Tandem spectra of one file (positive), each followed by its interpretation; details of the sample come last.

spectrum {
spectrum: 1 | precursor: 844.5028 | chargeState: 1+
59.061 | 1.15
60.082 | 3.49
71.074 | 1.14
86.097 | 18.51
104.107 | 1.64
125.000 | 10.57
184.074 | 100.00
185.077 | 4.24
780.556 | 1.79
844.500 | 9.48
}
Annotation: No confident match or formula. RT 5.0 min.

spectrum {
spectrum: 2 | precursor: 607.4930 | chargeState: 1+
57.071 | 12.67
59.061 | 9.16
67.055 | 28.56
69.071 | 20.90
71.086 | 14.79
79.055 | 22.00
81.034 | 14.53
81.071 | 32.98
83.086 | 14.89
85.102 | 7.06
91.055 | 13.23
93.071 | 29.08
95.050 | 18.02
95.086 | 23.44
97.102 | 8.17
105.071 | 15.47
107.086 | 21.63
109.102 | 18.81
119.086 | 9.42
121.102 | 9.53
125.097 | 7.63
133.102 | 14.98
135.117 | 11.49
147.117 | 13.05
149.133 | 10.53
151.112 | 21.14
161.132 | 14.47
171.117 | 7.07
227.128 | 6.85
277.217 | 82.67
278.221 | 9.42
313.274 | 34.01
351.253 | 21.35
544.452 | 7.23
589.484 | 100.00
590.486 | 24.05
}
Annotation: Tentative composition C37H67O6+. RT 6.4 min.
Peak assignments: 57.071 C4H9+ | 67.055 C5H7+ | 69.071 C5H9+ | 71.086 C5H11+ | 79.055 C6H7+ | 81.034 C5H5O+ | 81.071 C6H9+ | 83.086 C6H11+ | 85.102 C6H13+ | 91.055 C7H7+ | 93.071 C7H9+ | 95.050 C6H7O+ | 95.086 C7H11+ | 97.102 C7H13+ | 105.071 C8H9+ | 107.086 C8H11+ | 109.102 C8H13+ | 119.086 C9H11+ | 121.102 C9H13+ | 125.097 C8H13O+ | 133.102 C10H13+ | 135.117 C10H15+ | 147.117 C11H15+ | 149.133 C11H17+ | 151.112 C10H15O+ | 161.132 C12H17+ | 171.117 C13H15+ | 227.128 C12H19O4+ | 277.217 C18H29O2+ | 313.274 C19H37O3+ | 351.253 C21H35O4+ | 589.484 C37H65O5+

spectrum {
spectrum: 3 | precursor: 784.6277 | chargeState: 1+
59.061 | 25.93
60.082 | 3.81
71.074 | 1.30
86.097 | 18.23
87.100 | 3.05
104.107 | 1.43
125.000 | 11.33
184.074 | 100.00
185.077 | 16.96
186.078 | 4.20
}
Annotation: Ion C45H87NO7P+, likely [M+H]+ of C45H86NO7P; structure open. (p = 0.94). RT 6.6 min.
Peak assignments: 86.097 C5H12N+ | 125.000 C2H6O4P+

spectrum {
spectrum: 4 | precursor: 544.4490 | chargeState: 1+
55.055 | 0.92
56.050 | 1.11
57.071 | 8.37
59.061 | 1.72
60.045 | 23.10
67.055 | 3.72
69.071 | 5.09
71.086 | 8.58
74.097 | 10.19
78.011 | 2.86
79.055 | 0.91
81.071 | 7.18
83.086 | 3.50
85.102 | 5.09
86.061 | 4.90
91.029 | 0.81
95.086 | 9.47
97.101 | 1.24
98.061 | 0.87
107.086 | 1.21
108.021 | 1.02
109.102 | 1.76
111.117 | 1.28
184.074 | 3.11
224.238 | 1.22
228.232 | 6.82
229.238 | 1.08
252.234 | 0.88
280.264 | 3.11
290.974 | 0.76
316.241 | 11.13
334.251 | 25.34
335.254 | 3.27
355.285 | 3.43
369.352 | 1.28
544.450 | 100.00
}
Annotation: Formula C31H62NO4P ([M+H]+), rings plus double bonds: 2. No structure assigned. RT 6.8 min.
Peak assignments: 56.050 C3H6N+ | 57.071 C4H9+ | 60.045 C2H6NO+ | 67.055 C5H7+ | 69.071 C5H9+ | 71.086 C5H11+ | 74.097 C4H12N+ | 81.071 C6H9+ | 83.086 C6H11+ | 85.102 C6H13+ | 86.061 C4H8NO+ | 95.086 C7H11+ | 97.101 C7H13+ | 107.086 C8H11+ | 109.102 C8H13+ | 111.117 C8H15+ | 224.238 C15H30N+ | 228.232 C14H30NO+ | 280.264 C18H34NO+ | 334.251 C17H37NO3P+ | 544.450 C31H63NO4P+ precursor

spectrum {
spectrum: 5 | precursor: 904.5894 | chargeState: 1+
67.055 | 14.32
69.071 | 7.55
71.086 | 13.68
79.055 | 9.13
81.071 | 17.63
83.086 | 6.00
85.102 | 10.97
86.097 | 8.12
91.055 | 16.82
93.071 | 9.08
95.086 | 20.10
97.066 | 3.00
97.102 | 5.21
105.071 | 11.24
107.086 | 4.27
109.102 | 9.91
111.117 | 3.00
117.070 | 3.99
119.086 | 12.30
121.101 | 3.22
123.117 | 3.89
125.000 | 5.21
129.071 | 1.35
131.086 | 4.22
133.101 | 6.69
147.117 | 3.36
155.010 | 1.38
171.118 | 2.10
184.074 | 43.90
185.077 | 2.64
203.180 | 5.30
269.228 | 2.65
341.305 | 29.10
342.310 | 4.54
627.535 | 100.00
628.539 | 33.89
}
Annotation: phosphatidylinositol; PI 38:4; C47H83O13P; [M+NH4]+. RT 7.1 min.
Peak assignments: 67.055 C5H7+ | 69.071 C5H9+ | 71.086 C5H11+ | 79.055 C6H7+ | 81.071 C6H9+ | 83.086 C6H11+ | 85.102 C6H13+ | 91.055 C7H7+ | 93.071 C7H9+ | 95.086 C7H11+ | 97.102 C7H13+ | 105.071 C8H9+ | 107.086 C8H11+ | 109.102 C8H13+ | 119.086 C9H11+ | 131.086 C10H11+ | 133.101 C10H13+ | 203.180 C15H23+ | 341.305 C21H41O3+ | 627.535 C41H71O4+

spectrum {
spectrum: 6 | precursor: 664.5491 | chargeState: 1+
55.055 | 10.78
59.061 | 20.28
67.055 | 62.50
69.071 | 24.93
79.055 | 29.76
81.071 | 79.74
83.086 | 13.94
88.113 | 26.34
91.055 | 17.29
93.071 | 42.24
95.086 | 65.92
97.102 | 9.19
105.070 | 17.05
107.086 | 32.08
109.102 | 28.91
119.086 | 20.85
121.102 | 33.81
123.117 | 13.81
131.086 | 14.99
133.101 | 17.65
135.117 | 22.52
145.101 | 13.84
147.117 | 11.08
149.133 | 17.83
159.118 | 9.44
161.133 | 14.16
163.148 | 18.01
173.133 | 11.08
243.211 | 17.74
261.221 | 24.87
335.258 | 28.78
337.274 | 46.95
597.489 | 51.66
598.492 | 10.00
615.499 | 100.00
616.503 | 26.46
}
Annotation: Ion formula C40H74NO6+; adduct and structure open. (p = 0.92). RT 7.3 min.
Peak assignments: 55.055 C4H7+ | 67.055 C5H7+ | 69.071 C5H9+ | 79.055 C6H7+ | 81.071 C6H9+ | 83.086 C6H11+ | 91.055 C7H7+ | 93.071 C7H9+ | 95.086 C7H11+ | 97.102 C7H13+ | 105.070 C8H9+ | 107.086 C8H11+ | 109.102 C8H13+ | 119.086 C9H11+ | 121.102 C9H13+ | 123.117 C9H15+ | 131.086 C10H11+ | 133.101 C10H13+ | 135.117 C10H15+ | 145.101 C11H13+ | 147.117 C11H15+ | 149.133 C11H17+ | 159.118 C12H15+ | 161.133 C12H17+ | 163.148 C12H19+ | 173.133 C13H17+ | 243.211 C18H27+ | 261.221 C18H29O+ | 335.258 C21H35O3+ | 337.274 C21H37O3+ | 597.489 C39H65O4+ | 615.499 C39H67O5+

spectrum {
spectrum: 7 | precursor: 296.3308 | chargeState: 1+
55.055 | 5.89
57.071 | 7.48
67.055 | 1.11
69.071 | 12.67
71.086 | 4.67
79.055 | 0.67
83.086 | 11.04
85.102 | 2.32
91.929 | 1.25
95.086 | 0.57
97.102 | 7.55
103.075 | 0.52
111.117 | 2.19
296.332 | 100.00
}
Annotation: Ion formula C20H42N+; adduct and structure open. (p = 1.00). RT 8.2 min.
Peak assignments: 55.055 C4H7+ | 57.071 C4H9+ | 67.055 C5H7+ | 69.071 C5H9+ | 71.086 C5H11+ | 83.086 C6H11+ | 85.102 C6H13+ | 95.086 C7H11+ | 97.102 C7H13+ | 111.117 C8H15+ | 296.332 C20H42N+ precursor

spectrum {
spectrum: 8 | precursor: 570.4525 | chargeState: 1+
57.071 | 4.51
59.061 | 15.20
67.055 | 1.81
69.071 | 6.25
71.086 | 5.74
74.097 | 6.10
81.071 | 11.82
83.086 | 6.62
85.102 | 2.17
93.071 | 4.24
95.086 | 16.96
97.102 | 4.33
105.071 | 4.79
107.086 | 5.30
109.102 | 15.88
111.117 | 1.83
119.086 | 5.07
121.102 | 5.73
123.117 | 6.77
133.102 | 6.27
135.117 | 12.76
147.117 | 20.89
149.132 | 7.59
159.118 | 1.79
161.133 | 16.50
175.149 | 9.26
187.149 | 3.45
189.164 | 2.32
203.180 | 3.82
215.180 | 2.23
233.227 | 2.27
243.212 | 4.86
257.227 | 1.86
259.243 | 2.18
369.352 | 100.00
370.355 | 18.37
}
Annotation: Best formula C36H59NO4 as [M+H]+; not identified further. RT 8.6 min.
Peak assignments: 57.071 C4H9+ | 69.071 C5H9+ | 71.086 C5H11+ | 74.097 C4H12N+ | 81.071 C6H9+ | 83.086 C6H11+ | 93.071 C7H9+ | 95.086 C7H11+ | 97.102 C7H13+ | 105.071 C8H9+ | 107.086 C8H11+ | 109.102 C8H13+ | 119.086 C9H11+ | 121.102 C9H13+ | 123.117 C9H15+ | 133.102 C10H13+ | 135.117 C10H15+ | 147.117 C11H15+ | 149.132 C11H17+ | 161.133 C12H17+ | 175.149 C13H19+ | 243.212 C18H27+ | 369.352 C27H45+

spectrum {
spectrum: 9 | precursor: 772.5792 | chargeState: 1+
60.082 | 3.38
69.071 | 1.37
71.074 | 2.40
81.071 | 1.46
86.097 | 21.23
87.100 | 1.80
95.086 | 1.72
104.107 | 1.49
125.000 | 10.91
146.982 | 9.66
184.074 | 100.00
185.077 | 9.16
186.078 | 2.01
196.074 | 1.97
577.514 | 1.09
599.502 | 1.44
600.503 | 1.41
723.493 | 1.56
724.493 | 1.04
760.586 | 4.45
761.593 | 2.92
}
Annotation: Tentative composition C43H83NO8P+. RT 8.6 min.
Peak assignments: 86.097 C5H12N+ | 125.000 C2H6O4P+

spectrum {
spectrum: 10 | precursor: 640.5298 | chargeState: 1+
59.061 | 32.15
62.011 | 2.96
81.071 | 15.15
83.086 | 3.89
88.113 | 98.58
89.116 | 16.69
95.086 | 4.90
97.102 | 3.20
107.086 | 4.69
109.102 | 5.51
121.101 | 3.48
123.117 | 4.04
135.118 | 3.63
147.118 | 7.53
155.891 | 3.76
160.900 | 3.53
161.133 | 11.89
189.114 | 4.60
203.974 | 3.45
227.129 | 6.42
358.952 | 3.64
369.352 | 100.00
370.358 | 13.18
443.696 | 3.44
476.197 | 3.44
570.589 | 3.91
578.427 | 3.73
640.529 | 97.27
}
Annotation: Ion formula C41H70NO4+; adduct and structure open. (p = 0.90). RT 9.3 min.
Peak assignments: 81.071 C6H9+ | 95.086 C7H11+ | 107.086 C8H11+ | 109.102 C8H13+ | 123.117 C9H15+ | 147.118 C11H15+ | 161.133 C12H17+ | 189.114 C9H17O4+ | 227.129 C12H19O4+ | 369.352 C27H45+ | 640.529 C41H70NO4+ precursor

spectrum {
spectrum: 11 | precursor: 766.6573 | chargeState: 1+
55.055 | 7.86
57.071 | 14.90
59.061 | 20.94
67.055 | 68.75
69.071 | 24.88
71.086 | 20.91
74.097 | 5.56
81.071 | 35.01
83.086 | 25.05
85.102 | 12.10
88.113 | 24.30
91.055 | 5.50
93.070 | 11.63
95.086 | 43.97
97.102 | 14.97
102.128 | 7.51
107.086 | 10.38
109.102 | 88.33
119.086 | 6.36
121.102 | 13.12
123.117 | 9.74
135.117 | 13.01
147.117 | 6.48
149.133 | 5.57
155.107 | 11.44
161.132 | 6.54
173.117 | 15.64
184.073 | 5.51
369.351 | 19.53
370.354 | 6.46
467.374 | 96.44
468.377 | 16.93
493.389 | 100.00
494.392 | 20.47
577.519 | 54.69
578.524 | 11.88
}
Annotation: Ion formula C46H88NO7+; adduct and structure open. (p = 0.96). RT 11.2 min.
Peak assignments: 55.055 C4H7+ | 57.071 C4H9+ | 67.055 C5H7+ | 69.071 C5H9+ | 71.086 C5H11+ | 81.071 C6H9+ | 83.086 C6H11+ | 85.102 C6H13+ | 91.055 C7H7+ | 93.070 C7H9+ | 95.086 C7H11+ | 97.102 C7H13+ | 107.086 C8H11+ | 109.102 C8H13+ | 119.086 C9H11+ | 121.102 C9H13+ | 123.117 C9H15+ | 135.117 C10H15+ | 147.117 C11H15+ | 149.133 C11H17+ | 155.107 C9H15O2+ | 161.132 C12H17+ | 173.117 C9H17O3+ | 369.351 C27H45+ | 467.374 C28H51O5+ | 493.389 C30H53O5+ | 577.519 C37H69O4+

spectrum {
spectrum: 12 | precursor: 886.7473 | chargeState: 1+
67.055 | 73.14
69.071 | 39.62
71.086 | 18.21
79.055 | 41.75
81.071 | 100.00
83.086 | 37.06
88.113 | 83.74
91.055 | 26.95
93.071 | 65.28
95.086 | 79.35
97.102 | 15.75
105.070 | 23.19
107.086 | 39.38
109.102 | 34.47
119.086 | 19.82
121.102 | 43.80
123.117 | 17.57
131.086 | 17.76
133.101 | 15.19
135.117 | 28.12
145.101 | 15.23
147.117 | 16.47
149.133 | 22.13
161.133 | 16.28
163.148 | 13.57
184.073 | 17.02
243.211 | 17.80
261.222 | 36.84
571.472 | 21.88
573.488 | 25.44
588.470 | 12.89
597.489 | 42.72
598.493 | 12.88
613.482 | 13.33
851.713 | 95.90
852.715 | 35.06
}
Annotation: Ion formula C55H100NO7+; adduct and structure open. (p = 0.92). RT 11.4 min.
Peak assignments: 67.055 C5H7+ | 69.071 C5H9+ | 71.086 C5H11+ | 79.055 C6H7+ | 81.071 C6H9+ | 83.086 C6H11+ | 91.055 C7H7+ | 93.071 C7H9+ | 95.086 C7H11+ | 97.102 C7H13+ | 105.070 C8H9+ | 107.086 C8H11+ | 109.102 C8H13+ | 119.086 C9H11+ | 121.102 C9H13+ | 123.117 C9H15+ | 131.086 C10H11+ | 133.101 C10H13+ | 135.117 C10H15+ | 145.101 C11H13+ | 147.117 C11H15+ | 149.133 C11H17+ | 161.133 C12H17+ | 163.148 C12H19+ | 243.211 C18H27+ | 261.222 C18H29O+ | 571.472 C37H63O4+ | 573.488 C37H65O4+ | 597.489 C39H65O4+ | 613.482 C39H65O5+ | 851.713 C55H95O6+

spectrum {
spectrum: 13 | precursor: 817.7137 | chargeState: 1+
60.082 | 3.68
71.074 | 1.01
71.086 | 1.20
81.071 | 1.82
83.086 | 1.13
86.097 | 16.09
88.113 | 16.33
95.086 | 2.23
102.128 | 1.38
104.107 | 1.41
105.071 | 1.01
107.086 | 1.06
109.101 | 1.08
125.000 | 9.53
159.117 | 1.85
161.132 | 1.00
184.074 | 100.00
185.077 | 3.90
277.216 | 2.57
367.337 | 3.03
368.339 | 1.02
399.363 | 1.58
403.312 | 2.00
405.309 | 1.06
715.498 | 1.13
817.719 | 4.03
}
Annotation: SM 42:0;O2, C47H97N2O6P, [M+H]+; sphingomyelin by its class-specific fragments. RT 11.5 min.
Peak assignments: 86.097 C5H12N+ | 88.113 C5H14N+ | 125.000 C2H6O4P+ | 817.719 C47H98N2O6P+ precursor

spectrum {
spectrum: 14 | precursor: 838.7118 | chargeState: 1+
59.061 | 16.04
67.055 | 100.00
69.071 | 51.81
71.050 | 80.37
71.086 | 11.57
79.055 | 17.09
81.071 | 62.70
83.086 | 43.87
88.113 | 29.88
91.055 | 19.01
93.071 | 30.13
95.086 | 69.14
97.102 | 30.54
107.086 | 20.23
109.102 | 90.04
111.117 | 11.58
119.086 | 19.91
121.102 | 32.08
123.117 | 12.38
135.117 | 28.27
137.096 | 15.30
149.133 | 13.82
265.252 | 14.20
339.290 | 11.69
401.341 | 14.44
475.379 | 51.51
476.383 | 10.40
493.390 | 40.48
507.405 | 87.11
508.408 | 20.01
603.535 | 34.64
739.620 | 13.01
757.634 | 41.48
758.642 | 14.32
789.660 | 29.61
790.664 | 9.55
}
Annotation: Ion formula C50H96NO8+; adduct and structure open. (p = 0.92). RT 11.5 min.
Peak assignments: 67.055 C5H7+ | 69.071 C5H9+ | 71.050 C4H7O+ | 71.086 C5H11+ | 79.055 C6H7+ | 81.071 C6H9+ | 83.086 C6H11+ | 91.055 C7H7+ | 93.071 C7H9+ | 95.086 C7H11+ | 97.102 C7H13+ | 107.086 C8H11+ | 109.102 C8H13+ | 111.117 C8H15+ | 119.086 C9H11+ | 121.102 C9H13+ | 123.117 C9H15+ | 135.117 C10H15+ | 137.096 C9H13O+ | 149.133 C11H17+ | 265.252 C18H33O+ | 339.290 C21H39O3+ | 401.341 C27H45O2+ | 493.390 C30H53O5+ | 507.405 C31H55O5+ | 603.535 C39H71O4+ | 757.634 C48H85O6+ | 758.642 C48H86O6+• | 789.660 C49H89O7+

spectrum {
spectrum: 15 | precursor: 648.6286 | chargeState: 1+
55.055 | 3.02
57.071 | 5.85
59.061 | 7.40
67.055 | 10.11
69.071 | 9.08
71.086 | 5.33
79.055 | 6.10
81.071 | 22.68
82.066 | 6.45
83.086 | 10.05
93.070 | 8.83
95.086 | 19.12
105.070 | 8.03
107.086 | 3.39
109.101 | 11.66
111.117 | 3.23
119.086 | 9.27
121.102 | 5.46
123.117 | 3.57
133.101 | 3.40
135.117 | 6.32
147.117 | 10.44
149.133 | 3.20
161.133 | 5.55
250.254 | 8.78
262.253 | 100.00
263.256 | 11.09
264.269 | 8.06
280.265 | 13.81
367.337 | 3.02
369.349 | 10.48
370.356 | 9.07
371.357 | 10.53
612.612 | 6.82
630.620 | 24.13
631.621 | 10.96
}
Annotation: Ion C42H82NO3+, likely [M+H]+ of C42H81NO3; structure open. (p = 0.95). RT 11.6 min.
Peak assignments: 57.071 C4H9+ | 67.055 C5H7+ | 69.071 C5H9+ | 71.086 C5H11+ | 79.055 C6H7+ | 81.071 C6H9+ | 82.066 C5H8N+ | 83.086 C6H11+ | 93.070 C7H9+ | 95.086 C7H11+ | 105.070 C8H9+ | 109.101 C8H13+ | 119.086 C9H11+ | 121.102 C9H13+ | 135.117 C10H15+ | 147.117 C11H15+ | 161.133 C12H17+ | 250.254 C17H32N+ | 262.253 C18H32N+ | 264.269 C18H34N+ | 280.265 C18H34NO+ | 612.612 C42H78NO+ | 630.620 C42H80NO2+

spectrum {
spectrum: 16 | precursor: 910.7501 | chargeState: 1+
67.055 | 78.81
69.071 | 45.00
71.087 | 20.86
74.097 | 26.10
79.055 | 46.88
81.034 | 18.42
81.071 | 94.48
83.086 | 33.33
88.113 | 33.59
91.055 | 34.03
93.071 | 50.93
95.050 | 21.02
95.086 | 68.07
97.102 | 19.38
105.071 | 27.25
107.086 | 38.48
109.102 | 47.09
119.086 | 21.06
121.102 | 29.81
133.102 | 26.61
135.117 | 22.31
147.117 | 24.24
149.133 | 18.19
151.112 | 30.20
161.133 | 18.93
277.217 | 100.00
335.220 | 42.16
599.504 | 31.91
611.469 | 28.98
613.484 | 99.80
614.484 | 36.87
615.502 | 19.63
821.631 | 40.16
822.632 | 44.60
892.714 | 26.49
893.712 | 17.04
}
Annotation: Ion formula C57H100NO7+; adduct and structure open. (p = 0.96). RT 11.6 min.
Peak assignments: 67.055 C5H7+ | 69.071 C5H9+ | 71.087 C5H11+ | 79.055 C6H7+ | 81.034 C5H5O+ | 81.071 C6H9+ | 83.086 C6H11+ | 91.055 C7H7+ | 93.071 C7H9+ | 95.050 C6H7O+ | 95.086 C7H11+ | 97.102 C7H13+ | 105.071 C8H9+ | 107.086 C8H11+ | 109.102 C8H13+ | 119.086 C9H11+ | 121.102 C9H13+ | 133.102 C10H13+ | 135.117 C10H15+ | 147.117 C11H15+ | 149.133 C11H17+ | 151.112 C10H15O+ | 161.133 C12H17+ | 277.217 C18H29O2+ | 599.504 C39H67O4+ | 611.469 C39H63O5+ | 613.484 C39H65O5+ | 614.484 C38H64NO5+ | 615.502 C39H67O5+ | 892.714 C57H96O7+•

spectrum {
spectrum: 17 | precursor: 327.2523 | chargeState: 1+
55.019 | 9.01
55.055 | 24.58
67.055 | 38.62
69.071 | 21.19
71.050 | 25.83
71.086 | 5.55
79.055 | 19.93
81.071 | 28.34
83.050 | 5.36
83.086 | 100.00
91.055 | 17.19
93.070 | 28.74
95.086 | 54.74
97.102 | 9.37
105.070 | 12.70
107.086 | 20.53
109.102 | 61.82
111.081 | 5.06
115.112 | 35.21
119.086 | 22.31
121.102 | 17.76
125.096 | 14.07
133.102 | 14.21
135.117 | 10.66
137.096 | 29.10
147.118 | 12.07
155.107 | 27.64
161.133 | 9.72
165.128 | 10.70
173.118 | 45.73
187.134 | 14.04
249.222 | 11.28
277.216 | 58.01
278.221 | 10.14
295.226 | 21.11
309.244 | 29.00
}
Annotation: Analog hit: FA 18:1;O methyl ester | [M+H-H2O]+ | delta +31.9898 | +O2. That gives C19H35O4+. The link is tentative. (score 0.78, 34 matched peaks). RT 11.7 min.
Peak assignments: 55.055 C4H7+ | 67.055 C5H7+ | 69.071 C5H9+ | 71.086 C5H11+ | 79.055 C6H7+ | 81.071 C6H9+ | 83.086 C6H11+ | 91.055 C7H7+ | 93.070 C7H9+ | 95.086 C7H11+ | 97.102 C7H13+ | 105.070 C8H9+ | 107.086 C8H11+ | 109.102 C8H13+ | 111.081 C7H11O+ | 119.086 C9H11+ | 121.102 C9H13+ | 125.096 C8H13O+ | 133.102 C10H13+ | 135.117 C10H15+ | 137.096 C9H13O+ | 147.118 C11H15+ | 155.107 C9H15O2+ | 161.133 C12H17+ | 165.128 C11H17O+ | 277.216 C18H29O2+ | 295.226 C18H31O3+

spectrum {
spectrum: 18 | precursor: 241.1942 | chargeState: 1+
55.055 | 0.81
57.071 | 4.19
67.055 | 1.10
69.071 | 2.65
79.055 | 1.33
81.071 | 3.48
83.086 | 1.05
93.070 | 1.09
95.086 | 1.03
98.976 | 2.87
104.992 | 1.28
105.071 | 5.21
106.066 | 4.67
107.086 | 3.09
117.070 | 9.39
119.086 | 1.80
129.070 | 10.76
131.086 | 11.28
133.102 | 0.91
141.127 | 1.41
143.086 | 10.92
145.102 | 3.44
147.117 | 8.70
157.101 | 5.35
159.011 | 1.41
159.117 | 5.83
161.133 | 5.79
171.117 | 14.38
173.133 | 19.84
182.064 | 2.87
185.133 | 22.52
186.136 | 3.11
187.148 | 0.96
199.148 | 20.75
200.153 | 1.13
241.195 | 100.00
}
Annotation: Ion formula C18H25+; adduct and structure open. (p = 0.99). RT 11.8 min.
Peak assignments: 57.071 C4H9+ | 67.055 C5H7+ | 69.071 C5H9+ | 79.055 C6H7+ | 81.071 C6H9+ | 83.086 C6H11+ | 93.070 C7H9+ | 95.086 C7H11+ | 105.071 C8H9+ | 107.086 C8H11+ | 117.070 C9H9+ | 119.086 C9H11+ | 129.070 C10H9+ | 131.086 C10H11+ | 133.102 C10H13+ | 143.086 C11H11+ | 145.102 C11H13+ | 147.117 C11H15+ | 157.101 C12H13+ | 159.117 C12H15+ | 161.133 C12H17+ | 171.117 C13H15+ | 173.133 C13H17+ | 185.133 C14H17+ | 187.148 C14H19+ | 199.148 C15H19+ | 241.195 C18H25+ precursor

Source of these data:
Sample origin: Homo sapiens
Material: plasma
Extract: chloroform/methanol (2:1)
Data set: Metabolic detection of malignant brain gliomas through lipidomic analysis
